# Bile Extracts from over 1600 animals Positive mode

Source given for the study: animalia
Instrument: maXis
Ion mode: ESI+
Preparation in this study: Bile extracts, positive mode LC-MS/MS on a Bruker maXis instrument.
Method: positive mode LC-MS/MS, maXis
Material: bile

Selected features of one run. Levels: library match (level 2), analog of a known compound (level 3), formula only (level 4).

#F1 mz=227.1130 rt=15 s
s (> 30 %): 110.0714 [C5H8N3+]
m (5–30 %): 95.0610 [C5H7N2+] / 96.0867 / 111.0709 / 112.0465 / 122.0687 / 156.0795 / 160.0359 / 181.0964 / 183.1492
Result: C9H15N4O3+; most likely C9H14N4O3 as [M+H]+. No structure assigned. Likely class: Carboxylic acids and derivatives. Confidence 0.97.
Chance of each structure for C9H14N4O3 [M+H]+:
- NCCC(=O)NC(Cc1ncc[nH]1)C(=O)O 0.30
- Carnosine, NCCC(=O)NC(Cc1cnc[nH]1)C(=O)O 0.23
- Alanylhistidine, CC(N)C(=O)NC(Cc1cnc[nH]1)C(=O)O 0.07
- not listed 0.40

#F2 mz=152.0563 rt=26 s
s (> 30 %): 110.0357 [C4H4N3O+] / 135.0291 [C5H3N4O+]
m (5–30 %): 107.0169 / 107.0349 / 109.0532 / 110.0713 / 128.0421 / 134.0472 [C5H4N5+] / 134.9799 / 136.0117
Result: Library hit: guanine; C5H5N5O; [M+H]+; Nc1nc(=O)c2[nH]cnc2[nH]1.

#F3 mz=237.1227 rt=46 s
s (> 30 %): 120.0794 [C8H10N+]
m (5–30 %): 103.0543 [C8H7+] / 110.0709 / 114.0518 / 121.0810 / 130.0845 [C6H12NO2+] / 146.0555 / 156.0868 / 201.1234
w (≤ 5 %): 147.1081
Result: C12H17N2O3+; most likely C12H16N2O3 as [M+H]+. No structure assigned. Likely class: Carboxylic acids and derivatives. Confidence 0.92.

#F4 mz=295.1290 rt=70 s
s (> 30 %): 120.0790 [C8H10N+]
m (5–30 %): 103.0519 / 119.0516 / 136.0445 / 136.0727 / 147.0415 [C4H7N2O4+] / 164.0963 / 166.0886 / 231.1159
w (≤ 5 %): 118.0528
Result: C14H19N2O5+; most likely C14H18N2O5 as [M+H]+. No structure assigned. Likely class: Carboxylic acids and derivatives. Confidence 0.93.
Chance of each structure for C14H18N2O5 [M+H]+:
- Glutamylphenylalanine, NC(CCC(=O)NC(Cc1ccccc1)C(=O)O)C(=O)O 0.38
- not listed 0.62

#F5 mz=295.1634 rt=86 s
s (> 30 %): 136.0748 [C8H10NO+]
m (5–30 %): 119.0461 [C3H7N2O3+] / 120.0770 / 123.0461 / 137.0773 / 165.0575 / 182.0729
w (≤ 5 %): 118.0623 / 123.0318 / 175.0863 [C10H11N2O+]
Result: C15H23N2O4+; most likely C15H22N2O4 as [M+H]+. No structure assigned. Likely class: Carboxylic acids and derivatives. Confidence 0.98.

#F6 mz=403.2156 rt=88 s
s (> 30 %): 132.1028 [C6H14NO2+] / 173.0924 [C7H13N2O3+] / 201.0875 [C8H13N2O4+]
m (5–30 %): 102.0550 [C4H8NO2+] / 155.0801 [C7H11N2O2+] / 159.1157 [C12H15+] / 173.0556 [C6H9N2O4+] / 174.0990 / 202.0891 / 203.1405
Result: C17H31N4O7+; most likely C17H30N4O7 as [M+H]+. No structure assigned. Likely class: Polypeptides. Confidence 0.93.

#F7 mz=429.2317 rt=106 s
s (> 30 %): 215.1379 [C10H19N2O3+]
m (5–30 %): 169.1344 [C9H17N2O+] / 185.0939 / 187.1071 [C8H15N2O3+] / 216.1420 / 330.1635 [C14H24N3O6+]
w (≤ 5 %): 169.0942 / 196.0612 / 213.0859 / 215.0772 [C7H11N4O4+]
Result: C19H33N4O7+; most likely C19H32N4O7 as [M+H]+. No structure assigned. Confidence 0.95.
Chance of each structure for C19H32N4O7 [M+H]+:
- CC(C)C(N)C(=O)NC(CC(=O)O)C(=O)N1CCCC1C(=O)NC(C(=O)O)C(C)C (in silico) 0.16
- not listed 0.84

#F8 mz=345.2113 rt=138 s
s (> 30 %): 127.0883 / 141.1026 [C7H13N2O+] / 142.0880 / 155.1189 [C8H15N2O+] / 169.0977 [C8H13N2O2+] / 186.1237 [C8H16N3O2+] / 187.1075 [C8H15N2O3+] / 200.1354 / 201.1224 [C9H17N2O3+]
m (5–30 %): 183.1134 [C9H15N2O2+]
Result: C15H29N4O5+; most likely C15H28N4O5 as [M+H]+. No structure assigned. Confidence 0.93.

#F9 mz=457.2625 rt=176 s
s (> 30 %): 136.0752 [C8H10NO+] / 229.1527 [C11H21N2O3+]
m (5–30 %): 129.1009 [C6H13N2O+] / 183.1107 [C9H15N2O2+] / 183.1494 [C10H19N2O+] / 185.0926 [C8H13N2O3+] / 185.1649 [C10H21N2O+] / 201.1223 [C9H17N2O3+] / 213.0863 [C9H13N2O4+] / 230.1578
Result: Composition C21H37N4O7+; not identified further. Likely class: Polypeptides. Confidence 0.97.

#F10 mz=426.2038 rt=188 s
s (> 30 %): 120.0811 [C8H10N+] / 203.1168 [C12H15N2O+] / 267.1145 [C13H19N2O2S+]
m (5–30 %): 130.0633 [C9H8N+] / 158.0948 [C11H12N+] / 175.0857 [C10H11N2O+] / 184.0730 / 186.0897 [C12H12NO+] / 204.1218 / 279.1691 [C15H23N2O3+]
Result: C20H32N3O5S+; most likely C20H31N3O5S as [M+H]+. No structure assigned. Likely class: Polypeptides. Confidence 0.97.
Chance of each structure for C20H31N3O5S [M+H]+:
- CC(C)CC(NC(=O)C(Cc1ccccc1)NC(=O)C(N)CCS(C)=O)C(=O)O (in silico) 0.09
- CCC(C)C(NC(=O)C(Cc1ccccc1)NC(=O)C(N)CCS(C)=O)C(=O)O (in silico) 0.07
- not listed 0.84

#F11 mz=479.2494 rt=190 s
s (> 30 %): 120.0806 [C8H10N+] / 173.0915 [C7H13N2O3+] / 201.0863 [C8H13N2O4+]
m (5–30 %): 102.0540 [C4H8NO2+] / 110.0706 [C5H8N3+] / 121.0845 / 226.1543 [C11H20N3O2+] / 249.1115 / 279.1687 / 414.1788
Result: C23H35N4O7+; most likely C23H34N4O7 as [M+H]+. No structure assigned. Likely class: Polypeptides. Confidence 0.95.

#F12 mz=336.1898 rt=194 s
s (> 30 %): 120.0809 [C8H10N+] / 143.1172 [C7H15N2O+]
m (5–30 %): 103.0570 / 121.0845 / 129.1018 [C6H13N2O+] / 159.0778 [C6H11N2O3+] / 166.0839 / 213.1085 / 285.0919 / 303.1017
Result: C17H26N3O4+; most likely C17H25N3O4 as [M+H]+. No structure assigned. Confidence 0.92.
Chance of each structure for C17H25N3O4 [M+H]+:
- Gly-Leu-Phe, CC(C)CC(NC(=O)CN)C(=O)NC(Cc1ccccc1)C(=O)O 0.21
- Val-Ala-Phe, CC(NC(=O)C(N)C(C)C)C(=O)NC(Cc1ccccc1)C(=O)O 0.18
- Leu-Gly-Phe, CC(C)CC(N)C(=O)NCC(=O)NC(Cc1ccccc1)C(=O)O 0.07
- Ala-Val-Phe, CC(N)C(=O)NC(C(=O)NC(Cc1ccccc1)C(=O)O)C(C)C 0.05
- Gly-Ile-Phe, CCC(C)C(NC(=O)CN)C(=O)NC(Cc1ccccc1)C(=O)O 0.03
- not listed 0.46

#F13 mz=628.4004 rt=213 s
s (> 30 %): 172.0720 [C6H10N3O3+] / 199.1802 [C11H23N2O+] / 227.1730 / 231.1707 [C11H23N2O3+] / 271.1377 / 284.1959 [C14H26N3O3+] / 285.1547 / 398.2407 [C18H32N5O5+]
m (5–30 %): 226.1186 [C10H16N3O3+] / 497.3058
Result: C29H54N7O8+; most likely C29H53N7O8 as [M+H]+. No structure assigned. Confidence 0.97.

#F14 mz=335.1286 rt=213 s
s (> 30 %): 159.0808 [C11H11O+]
m (5–30 %): 95.0880 / 109.1014 [C8H13+] / 133.0640 [C9H9O+] / 145.0642 [C10H9O+] / 160.0684 / 160.0833 / 213.0191 [C9H9O4S+] / 239.0031 / 239.0372 [C11H11O4S+]
Result: Composition C18H23O4S+; not identified further. Likely class: Steroids and steroid derivatives. Confidence 0.93.
Chance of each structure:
- estradiol 3-sulfate, CC12CCC3c4ccc(OS(=O)(=O)O)cc4CCC3C1CCC2O as [M+H-H2O]+ 0.30
- CC12C=CCC1C1CCc3cc(OS(=O)(=O)O)ccc3C1CC2 as [M+H]+ (in silico) 0.05
- CC12CCC3c4ccc5cc4CCC3C1CCC2OS(=O)(=O)O5 as [M+H]+ 0.04
- not listed 0.61

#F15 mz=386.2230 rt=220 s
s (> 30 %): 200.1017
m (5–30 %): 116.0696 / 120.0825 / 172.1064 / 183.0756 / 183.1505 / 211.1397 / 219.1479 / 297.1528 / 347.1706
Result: Unassigned.

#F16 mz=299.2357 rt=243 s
s (> 30 %): 105.0693 [C8H9+] / 133.1015 [C10H13+] / 145.1013 [C11H13+] / 157.1013 [C12H13+] / 159.1181 [C12H15+] / 161.1338 [C12H17+] / 175.1470 [C13H19+] / 185.1313 [C14H17+] / 211.1510 / 281.2241 [C21H29+]
Result: Composition C21H31O+; not identified further. Likely class: Steroids and steroid derivatives. Confidence 1.00.

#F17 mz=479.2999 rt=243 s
s (> 30 %): 159.1179 [C12H15+] / 175.1465 [C13H19+] / 255.2134 / 281.2252 [C21H29+] / 299.2375 [C21H31O+]
m (5–30 %): 133.1002 [C10H13+] / 157.1014 [C12H13+] / 161.1313 [C12H17+] / 175.1095 [C12H15O+] / 213.1636 [C16H21+]
Result: Composition C27H43O7+; not identified further. Confidence 0.92.

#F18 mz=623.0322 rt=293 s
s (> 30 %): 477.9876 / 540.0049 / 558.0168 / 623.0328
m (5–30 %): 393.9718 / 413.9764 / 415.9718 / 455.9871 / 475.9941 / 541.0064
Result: Unassigned.

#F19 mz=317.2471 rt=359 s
s (> 30 %): 135.1148 / 137.0967 [C9H13O+] / 147.1190 / 159.1178 [C12H15+] / 161.1323 [C12H17+] / 173.1291 / 187.1454 / 199.1471 [C15H19+] / 281.2248 [C21H29+] / 317.2440 [C21H33O2+ (precursor)]
Result: Composition C21H33O2+; not identified further. Confidence 0.99.
Chance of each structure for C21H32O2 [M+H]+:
- 5beta-pregnan-3,20-dione, CC(=O)C1CCC2C3CCC4CC(=O)CCC4(C)C3CCC12C 0.11
- C=CC1(C)CCC=C2C1CCC1C(C)(C(=O)OC)CCCC21C 0.08
- CC(=O)C1CCC2C3CCC4(C)CC(=O)CCC4C3CCC12C 0.03
- not listed 0.78

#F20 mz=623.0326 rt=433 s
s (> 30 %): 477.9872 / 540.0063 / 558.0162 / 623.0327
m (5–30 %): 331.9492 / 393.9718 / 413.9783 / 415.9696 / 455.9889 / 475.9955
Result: No confident match or formula.
